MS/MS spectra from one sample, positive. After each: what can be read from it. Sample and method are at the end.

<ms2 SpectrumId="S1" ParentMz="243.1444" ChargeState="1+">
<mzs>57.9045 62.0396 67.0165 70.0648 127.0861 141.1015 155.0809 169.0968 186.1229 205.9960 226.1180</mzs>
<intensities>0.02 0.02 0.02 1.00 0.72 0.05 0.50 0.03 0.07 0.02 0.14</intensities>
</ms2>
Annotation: Likely formula C10H18N4O3 ([M+H]+, ion C10H19N4O3+). Elutes at 9.4 min. Collision energy 35.
Assigned peaks: 70.0648: C4H8N+ loss of C6H11N3O3; 127.0861: C6H11N2O+ loss of C4H8N2O2; 141.1015: C7H13N2O+ loss of C3H6N2O2; 155.0809: C7H11N2O2+ loss of C3H8N2O; 186.1229: C8H16N3O2+ loss of C2H3NO; 226.1180: C10H16N3O3+ loss of NH3
Structure candidates for C10H18N4O3 [M+H]+, most likely first: CC(NC(=O)C1CCCN1C(=O)CN)C(N)=O (in silico), p=0.23; something else, p=0.77

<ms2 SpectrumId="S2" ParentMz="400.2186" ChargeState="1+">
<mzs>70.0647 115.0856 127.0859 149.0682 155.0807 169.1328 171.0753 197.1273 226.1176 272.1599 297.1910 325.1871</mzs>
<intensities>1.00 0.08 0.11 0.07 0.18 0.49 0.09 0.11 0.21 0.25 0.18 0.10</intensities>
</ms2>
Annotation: Likely formula C17H29N5O6 ([M+H]+, ion C17H30N5O6+). Elutes at 9.5 min. Collision energy 35.
Assigned peaks: 70.0647: C4H8N+; 115.0856: C5H11N2O+; 127.0859: C6H11N2O+; 155.0807: C7H11N2O2+; 169.1328: C9H17N2O+; 171.0753: C7H11N2O3+; 197.1273: C10H17N2O2+; 226.1176: C10H16N3O3+ loss of C7H14N2O3; 272.1599: C12H22N3O4+ loss of C5H8N2O2; 297.1910: C14H25N4O3+ loss of C3H5NO3
Structure candidates for C17H29N5O6 [M+H]+, most likely first: CC(N)C(=O)NCC(=O)N1CCCC1C(=O)NC(C(=O)NCC(=O)O)C(C)C (in silico), p=0.15; CC(NC(=O)CN)C(=O)N1CCCC1C(=O)NC(C(=O)NCC(=O)O)C(C)C (in silico), p=0.03; something else, p=0.82

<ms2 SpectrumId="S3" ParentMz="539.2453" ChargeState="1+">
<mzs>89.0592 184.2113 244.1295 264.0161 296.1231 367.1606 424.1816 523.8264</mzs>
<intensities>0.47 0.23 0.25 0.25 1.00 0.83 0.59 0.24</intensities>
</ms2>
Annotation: Not annotated. Elutes at 9.4 min. Collision energy 35.

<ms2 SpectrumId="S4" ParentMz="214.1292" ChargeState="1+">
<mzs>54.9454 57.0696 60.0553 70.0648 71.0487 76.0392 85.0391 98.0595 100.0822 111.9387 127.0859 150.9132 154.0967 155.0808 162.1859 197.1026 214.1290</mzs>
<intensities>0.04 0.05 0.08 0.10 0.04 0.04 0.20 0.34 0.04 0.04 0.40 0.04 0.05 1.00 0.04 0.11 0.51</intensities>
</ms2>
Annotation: Ion formula C8H16N5O2+; adduct and structure open. Class: Carboxylic acids and derivatives. Elutes at 9.4 min. Collision energy 35.
Assigned peaks: 57.0696: C4H9+ loss of C4H7N5O2; 70.0648: C4H8N+ loss of C4H8N4O2; 71.0487: C4H7O+ loss of C4H9N5O; 76.0392: C2H6NO2+ loss of C6H10N4; 85.0391: C3H5N2O+ loss of C5H11N3O; 98.0595: C5H8NO+ loss of C3H8N4O; 127.0859: C6H11N2O+ loss of C2H5N3O; 154.0967: C7H12N3O+ loss of CH4N2O; 155.0808: C7H11N2O2+ loss of CH5N3; 197.1026: C8H13N4O2+ loss of NH3; 214.1290: C8H16N5O2+ (precursor)

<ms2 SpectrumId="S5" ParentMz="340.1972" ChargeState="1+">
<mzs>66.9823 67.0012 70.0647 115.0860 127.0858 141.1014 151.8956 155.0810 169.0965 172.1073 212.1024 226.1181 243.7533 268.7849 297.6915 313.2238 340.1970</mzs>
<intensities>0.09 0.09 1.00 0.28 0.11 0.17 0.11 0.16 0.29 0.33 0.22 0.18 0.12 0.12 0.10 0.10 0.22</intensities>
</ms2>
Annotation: Likely formula C15H25N5O4 ([M+H]+, ion C15H26N5O4+). Elutes at 9.4 min. Collision energy 35.
Assigned peaks: 70.0647: C4H8N+; 115.0860: C5H11N2O+; 127.0858: C6H11N2O+; 141.1014: C7H13N2O+ loss of C8H13N3O3; 155.0810: C7H11N2O2+ loss of C8H15N3O2; 169.0965: C8H13N2O2+ loss of C7H13N3O2; 172.1073: C7H14N3O2+ loss of C8H12N2O2; 212.1024: C9H14N3O3+ loss of C6H12N2O; 226.1181: C10H16N3O3+ loss of C5H10N2O; 340.1970: C15H26N5O4+ (precursor)
Structure candidates for C15H25N5O4 [M+H]+, most likely first: CC(NC(=O)C1CCCN1)C(=O)NCC(=O)N1CCCC1C(N)=O (in silico), p=0.15; something else, p=0.85

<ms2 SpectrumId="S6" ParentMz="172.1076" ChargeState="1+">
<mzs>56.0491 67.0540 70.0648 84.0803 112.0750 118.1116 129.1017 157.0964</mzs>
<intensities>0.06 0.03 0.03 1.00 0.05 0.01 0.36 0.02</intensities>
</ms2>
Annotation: Likely formula C7H13N3O2 ([M+H]+, ion C7H14N3O2+). Elutes at 9.4 min. Collision energy 35.
Assigned peaks: 56.0491: C3H6N+ loss of C4H8N2O2; 84.0803: C5H10N+ loss of C2H4N2O2; 112.0750: C6H10NO+ loss of CH4N2O; 129.1017: C6H13N2O+ loss of HNCO
Structure candidates for C7H13N3O2 [M+H]+, most likely first: (2-oxoazepan-3-yl)urea, NC(=O)NC1CCCCNC1=O (in silico), p=0.10; something else, p=0.90

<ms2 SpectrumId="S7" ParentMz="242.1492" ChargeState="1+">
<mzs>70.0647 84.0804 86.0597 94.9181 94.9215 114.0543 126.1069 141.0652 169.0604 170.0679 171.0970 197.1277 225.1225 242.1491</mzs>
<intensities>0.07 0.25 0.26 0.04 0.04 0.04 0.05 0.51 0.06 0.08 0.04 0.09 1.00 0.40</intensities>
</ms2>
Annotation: Likely formula C11H19N3O3 ([M+H]+, ion C11H20N3O3+). Elutes at 9.5 min. Collision energy 35.
Assigned peaks: 70.0647: C4H8N+ loss of C7H12N2O3; 84.0804: C5H10N+ loss of C6H10N2O3; 86.0597: C4H8NO+ loss of C7H12N2O2; 114.0543: C5H8NO2+ loss of C6H12N2O; 141.0652: C6H9N2O2+ loss of C5H11NO; 169.0604: C7H9N2O3+ loss of C4H11N; 197.1277: C10H17N2O2+ loss of CH3NO; 225.1225: C11H17N2O3+ loss of NH3; 242.1491: C11H20N3O3+ (precursor)
Structure candidates for C11H19N3O3 [M+H]+, most likely first: NCCCCC1NC(=O)C2CC(O)CN2C1=O (in silico), p=0.12; something else, p=0.88

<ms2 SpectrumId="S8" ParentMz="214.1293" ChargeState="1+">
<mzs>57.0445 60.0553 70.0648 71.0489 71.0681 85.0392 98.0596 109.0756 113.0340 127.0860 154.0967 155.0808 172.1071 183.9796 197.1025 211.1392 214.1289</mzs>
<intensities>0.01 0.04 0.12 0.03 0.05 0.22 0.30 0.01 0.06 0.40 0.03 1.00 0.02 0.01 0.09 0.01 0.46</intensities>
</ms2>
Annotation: Ion formula C8H16N5O2+; adduct and structure open. Elutes at 9.3 min. Collision energy 35.
Assigned peaks: 70.0648: C4H8N+ loss of C4H8N4O2; 85.0392: C3H5N2O+ loss of C5H11N3O; 98.0596: C5H8NO+ loss of C3H8N4O; 113.0340: C4H5N2O2+ loss of C4H11N3; 127.0860: C6H11N2O+ loss of C2H5N3O; 155.0808: C7H11N2O2+ loss of CH5N3; 197.1025: C8H13N4O2+ loss of NH3; 214.1289: C8H16N5O2+ (precursor)

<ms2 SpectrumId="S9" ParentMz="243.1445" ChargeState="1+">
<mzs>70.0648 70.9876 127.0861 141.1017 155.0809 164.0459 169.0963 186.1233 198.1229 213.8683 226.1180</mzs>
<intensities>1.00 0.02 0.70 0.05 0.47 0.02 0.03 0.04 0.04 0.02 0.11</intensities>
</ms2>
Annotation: Likely formula C10H18N4O3 ([M+H]+, ion C10H19N4O3+). Elutes at 9.4 min. Collision energy 35.
Assigned peaks: 70.0648: C4H8N+ loss of C6H11N3O3; 127.0861: C6H11N2O+ loss of C4H8N2O2; 141.1017: C7H13N2O+ loss of C3H6N2O2; 155.0809: C7H11N2O2+ loss of C3H8N2O; 198.1229: C9H16N3O2+ loss of CH3NO; 226.1180: C10H16N3O3+ loss of NH3
Structure candidates for C10H18N4O3 [M+H]+, most likely first: CC(NC(=O)C1CCCN1C(=O)CN)C(N)=O (in silico), p=0.23; something else, p=0.77

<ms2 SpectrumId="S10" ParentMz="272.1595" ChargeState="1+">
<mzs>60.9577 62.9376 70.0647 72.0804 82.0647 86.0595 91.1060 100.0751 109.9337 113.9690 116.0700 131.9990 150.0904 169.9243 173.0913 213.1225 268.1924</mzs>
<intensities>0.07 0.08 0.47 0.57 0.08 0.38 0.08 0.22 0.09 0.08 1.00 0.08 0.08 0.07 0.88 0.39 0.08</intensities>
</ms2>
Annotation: Ion formula C12H22N3O4+; adduct and structure open. Elutes at 9.5 min. Collision energy 35.
Assigned peaks: 70.0647: C4H8N+; 72.0804: C4H10N+; 82.0647: C5H8N+ loss of C7H14N2O4; 86.0595: C4H8NO+ loss of C8H14N2O3; 100.0751: C5H10NO+ loss of C7H12N2O3; 116.0700: C5H10NO2+ loss of C7H12N2O2; 150.0904: C9H12NO+ loss of C3H10N2O3; 173.0913: C7H13N2O3+ loss of C5H9NO; 213.1225: C10H17N2O3+ loss of C2H5NO

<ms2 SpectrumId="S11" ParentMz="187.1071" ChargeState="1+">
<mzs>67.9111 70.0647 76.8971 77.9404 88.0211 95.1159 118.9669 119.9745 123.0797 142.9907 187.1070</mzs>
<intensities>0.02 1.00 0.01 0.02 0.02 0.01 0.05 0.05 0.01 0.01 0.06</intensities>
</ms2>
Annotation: Likely formula C8H14N2O3 ([M+H]+, ion C8H15N2O3+). Class: Carboxylic acids and derivatives. Elutes at 9.4 min. Collision energy 35.
Assigned peaks: 70.0647: C4H8N+ loss of C4H7NO3; 187.1070: C8H15N2O3+ (precursor)
Structure candidates for C8H14N2O3 [M+H]+, most likely first: H-pro-ala-oh, CC(NC(=O)C1CCCN1)C(=O)O, p=0.38; Alanyl-proline, CC(N)C(=O)N1CCCC1C(=O)O, p=0.04; something else, p=0.58

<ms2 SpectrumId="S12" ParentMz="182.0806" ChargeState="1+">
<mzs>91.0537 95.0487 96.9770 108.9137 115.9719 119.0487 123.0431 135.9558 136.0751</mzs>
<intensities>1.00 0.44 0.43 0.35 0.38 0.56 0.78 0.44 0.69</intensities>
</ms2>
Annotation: Formula C9H11NO3, ion [M+H]+. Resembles Tyrosine (O=C(O)C(N)Cc1ccc(O)cc1) but not peak for peak; possibly an isomer. Elutes at 9.3 min. Collision energy 35.
Assigned peaks: 91.0537: C7H7+ loss of C2H5NO3; 95.0487: C6H7O+ loss of C3H5NO2; 119.0487: C8H7O+ loss of CH5NO2; 123.0431: C7H7O2+ loss of C2H5NO; 136.0751: C8H10NO+ loss of CH2O2

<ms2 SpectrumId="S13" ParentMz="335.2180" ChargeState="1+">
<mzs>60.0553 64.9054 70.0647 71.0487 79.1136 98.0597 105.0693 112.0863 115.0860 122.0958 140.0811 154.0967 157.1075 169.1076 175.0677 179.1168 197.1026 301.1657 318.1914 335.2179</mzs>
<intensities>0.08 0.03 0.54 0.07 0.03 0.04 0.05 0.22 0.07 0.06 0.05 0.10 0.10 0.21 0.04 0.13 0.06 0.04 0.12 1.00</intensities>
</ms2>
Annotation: Likely formula C16H26N6O2 ([M+H]+, ion C16H27N6O2+). Elutes at 9.4 min. Collision energy 35.
Assigned peaks: 70.0647: C4H8N+; 71.0487: C4H7O+; 98.0597: C5H8NO+; 105.0693: C8H9+; 112.0863: C5H10N3+; 115.0860: C5H11N2O+; 122.0958: C8H12N+; 140.0811: C6H10N3O+ loss of C10H17N3O; 154.0967: C7H12N3O+ loss of C9H15N3O; 157.1075: C6H13N4O+ loss of C10H14N2O; 169.1076: C7H13N4O+ loss of C9H14N2O; 179.1168: C10H15N2O+ loss of C6H12N4O; 197.1026: C8H13N4O2+ loss of C8H14N2; 318.1914: C16H24N5O2+ loss of NH3; 335.2179: C16H27N6O2+ (precursor)
Structure candidates for C16H26N6O2 [M+H]+, most likely first: NC(N)=NCCCC(N)C(=O)NCC(=O)NCCc1ccccc1 (in silico), p=0.22; something else, p=0.78

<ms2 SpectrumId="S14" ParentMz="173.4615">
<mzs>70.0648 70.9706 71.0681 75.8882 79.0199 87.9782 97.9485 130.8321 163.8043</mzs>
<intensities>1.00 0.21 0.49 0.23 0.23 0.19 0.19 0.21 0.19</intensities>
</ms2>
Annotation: No annotation. Elutes at 9.4 min. Collision energy 35.

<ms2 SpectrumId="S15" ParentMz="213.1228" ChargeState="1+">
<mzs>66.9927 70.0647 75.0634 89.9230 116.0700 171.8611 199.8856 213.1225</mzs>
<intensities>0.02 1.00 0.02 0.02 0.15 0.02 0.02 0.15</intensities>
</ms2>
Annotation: Ion formula C10H17N2O3+; adduct and structure open. Elutes at 9.3 min. Collision energy 35.
Assigned peaks: 70.0647: C4H8N+ loss of C6H9NO3; 116.0700: C5H10NO2+ loss of C5H7NO; 213.1225: C10H17N2O3+ (precursor)
Structure candidates for C10H16N2O3 [M+H]+, most likely first: Pro-Pro, O=C(O)C1CCCN1C(=O)C1CCCN1, p=0.28; something else, p=0.72

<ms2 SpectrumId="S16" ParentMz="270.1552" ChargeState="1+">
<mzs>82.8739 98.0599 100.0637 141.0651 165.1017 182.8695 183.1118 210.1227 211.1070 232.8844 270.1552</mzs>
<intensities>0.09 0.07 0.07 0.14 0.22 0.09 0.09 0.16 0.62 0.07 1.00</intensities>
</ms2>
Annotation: Likely formula C11H19N5O3 ([M+H]+, ion C11H20N5O3+). Class: Carboxylic acids and derivatives. Elutes at 9.3 min. Collision energy 35.
Assigned peaks: 98.0599: C5H8NO+ loss of C6H12N4O2; 141.0651: C6H9N2O2+ loss of C5H11N3O; 165.1017: C9H13N2O+ loss of C2H7N3O2; 183.1118: C9H15N2O2+ loss of C2H5N3O; 210.1227: C10H16N3O2+ loss of CH4N2O; 211.1070: C10H15N2O3+ loss of CH5N3; 270.1552: C11H20N5O3+ (precursor)
Structure candidates for C11H19N5O3 [M+H]+, most likely first: N=C(N)NCCCC1NC(=O)C2CC(O)CN2C1=O (in silico), p=0.20; something else, p=0.80

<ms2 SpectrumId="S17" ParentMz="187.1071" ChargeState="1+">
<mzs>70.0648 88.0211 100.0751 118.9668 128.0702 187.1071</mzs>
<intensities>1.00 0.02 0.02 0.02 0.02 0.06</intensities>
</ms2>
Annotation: Likely formula C8H14N2O3 ([M+H]+, ion C8H15N2O3+). Elutes at 9.3 min. Collision energy 35.
Assigned peaks: 70.0648: C4H8N+ loss of C4H7NO3; 187.1071: C8H15N2O3+ (precursor)
Structure candidates for C8H14N2O3 [M+H]+, most likely first: H-pro-ala-oh, CC(NC(=O)C1CCCN1)C(=O)O, p=0.38; Alanyl-proline, CC(N)C(=O)N1CCCC1C(=O)O, p=0.04; something else, p=0.58

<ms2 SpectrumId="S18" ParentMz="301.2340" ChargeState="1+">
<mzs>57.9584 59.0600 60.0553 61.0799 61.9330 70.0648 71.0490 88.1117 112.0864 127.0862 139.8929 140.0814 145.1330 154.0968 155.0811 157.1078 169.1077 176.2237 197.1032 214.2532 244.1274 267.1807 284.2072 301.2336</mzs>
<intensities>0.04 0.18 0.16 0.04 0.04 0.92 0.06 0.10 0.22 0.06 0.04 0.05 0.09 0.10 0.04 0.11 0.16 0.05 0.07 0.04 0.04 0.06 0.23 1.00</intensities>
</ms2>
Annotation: Likely formula C13H28N6O2 ([M+H]+, ion C13H29N6O2+). Elutes at 9.4 min. Collision energy 35.
Assigned peaks: 59.0600: C2H7N2+; 70.0648: C4H8N+; 71.0490: C4H7O+; 88.1117: C5H14N+; 112.0864: C5H10N3+ loss of C8H19N3O2; 127.0862: C6H11N2O+ loss of C7H18N4O; 140.0814: C6H10N3O+ loss of C7H19N3O; 145.1330: C7H17N2O+ loss of C6H12N4O; 154.0968: C7H12N3O+ loss of C6H17N3O; 155.0811: C7H11N2O2+ loss of C6H18N4; 157.1078: C6H13N4O+ loss of C7H16N2O; 169.1077: C7H13N4O+ loss of C6H16N2O; 284.2072: C13H26N5O2+ loss of NH3; 301.2336: C13H29N6O2+ (precursor)
Structure candidates for C13H28N6O2 [M+H]+, most likely first: CC(C)CCNC(=O)CNC(=O)C(N)CCCN=C(N)N (in silico), p=0.09; CCC(C)CNC(=O)CNC(=O)C(N)CCCN=C(N)N (in silico), p=0.08; something else, p=0.83

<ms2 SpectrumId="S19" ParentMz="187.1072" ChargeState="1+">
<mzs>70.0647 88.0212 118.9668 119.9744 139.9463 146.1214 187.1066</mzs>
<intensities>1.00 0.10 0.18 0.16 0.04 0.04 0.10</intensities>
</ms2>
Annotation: Likely formula C8H14N2O3 ([M+H]+, ion C8H15N2O3+). Elutes at 9.4 min. Collision energy 35.
Assigned peaks: 70.0647: C4H8N+ loss of C4H7NO3; 187.1066: C8H15N2O3+ (precursor)
Structure candidates for C8H14N2O3 [M+H]+, most likely first: H-pro-ala-oh, CC(NC(=O)C1CCCN1)C(=O)O, p=0.38; Alanyl-proline, CC(N)C(=O)N1CCCC1C(=O)O, p=0.04; something else, p=0.58

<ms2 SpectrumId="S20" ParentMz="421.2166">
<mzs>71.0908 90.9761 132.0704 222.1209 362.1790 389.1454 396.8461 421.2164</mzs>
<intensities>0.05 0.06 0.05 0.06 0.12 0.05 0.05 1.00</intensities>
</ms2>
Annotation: Unknown. Elutes at 9.3 min. Collision energy 35.

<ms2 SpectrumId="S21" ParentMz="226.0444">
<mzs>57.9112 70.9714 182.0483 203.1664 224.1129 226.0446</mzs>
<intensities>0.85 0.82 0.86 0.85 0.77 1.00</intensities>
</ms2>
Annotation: Not annotated. Elutes at 9.3 min. Collision energy 35.

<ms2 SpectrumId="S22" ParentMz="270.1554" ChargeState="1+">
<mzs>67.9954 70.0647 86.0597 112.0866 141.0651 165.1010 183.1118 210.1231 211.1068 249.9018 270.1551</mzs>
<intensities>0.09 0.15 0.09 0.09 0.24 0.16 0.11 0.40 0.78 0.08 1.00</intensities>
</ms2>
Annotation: Likely formula C11H19N5O3 ([M+H]+, ion C11H20N5O3+). Elutes at 9.4 min. Collision energy 35.
Assigned peaks: 70.0647: C4H8N+; 86.0597: C4H8NO+ loss of C7H12N4O2; 112.0866: C5H10N3+ loss of C6H10N2O3; 141.0651: C6H9N2O2+ loss of C5H11N3O; 165.1010: C9H13N2O+ loss of C2H7N3O2; 183.1118: C9H15N2O2+ loss of C2H5N3O; 210.1231: C10H16N3O2+ loss of CH4N2O; 211.1068: C10H15N2O3+ loss of CH5N3; 270.1551: C11H20N5O3+ (precursor)
Structure candidates for C11H19N5O3 [M+H]+, most likely first: N=C(N)NCCCC1NC(=O)C2CC(O)CN2C1=O (in silico), p=0.20; something else, p=0.80

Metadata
Organism: Homo sapiens
Mass spectrometer: Obitrap ID-X Tribrid
This injection: material: tibial bone; time: 834 days post-mortem; method: HILIC, positive ESI, metabolomics; clinical group: deceased body donor; decomposition stage: Skeletonised
Project: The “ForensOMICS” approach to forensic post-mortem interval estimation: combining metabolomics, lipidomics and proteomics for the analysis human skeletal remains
